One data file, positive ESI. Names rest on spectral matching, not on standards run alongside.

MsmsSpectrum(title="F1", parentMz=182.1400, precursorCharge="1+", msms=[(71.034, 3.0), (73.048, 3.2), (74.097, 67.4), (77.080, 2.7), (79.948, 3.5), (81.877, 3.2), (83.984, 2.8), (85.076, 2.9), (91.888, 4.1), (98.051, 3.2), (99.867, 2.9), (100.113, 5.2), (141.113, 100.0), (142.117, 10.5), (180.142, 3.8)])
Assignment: The ion is C8H16N5+. (p = 0.95). RT = 0.8 min.
Peaks: 74.097 C4H12N+ | 100.113 C6H14N+ loss of C2H2N4 | 141.113 C6H13N4+ loss of C2H3N

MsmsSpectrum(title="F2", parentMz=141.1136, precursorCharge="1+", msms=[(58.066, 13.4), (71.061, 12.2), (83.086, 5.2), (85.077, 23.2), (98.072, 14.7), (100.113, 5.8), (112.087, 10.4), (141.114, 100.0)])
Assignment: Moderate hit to Methenamine, C1N2CN3CN1CN(C2)C3; C6H12N4 as [M+H]+. The formula is firmer than the structure. (Triazinanes). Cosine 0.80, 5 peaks. RT = 2.1 min.
Peaks: 58.066 C3H8N+ loss of C3H5N3 | 71.061 C3H7N2+ loss of C3H6N2 | 85.077 C4H9N2+ loss of C2H4N2 | 98.072 C4H8N3+ loss of C2H5N | 112.087 C5H10N3+ loss of CH3N | 141.114 C6H13N4+ precursor

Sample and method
Source: Homo sapiens
Acquired on: Q Exactive
Study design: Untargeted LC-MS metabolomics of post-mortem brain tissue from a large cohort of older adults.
Material: brain tissue
Dataset: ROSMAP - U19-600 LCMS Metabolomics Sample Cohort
Tags: brain
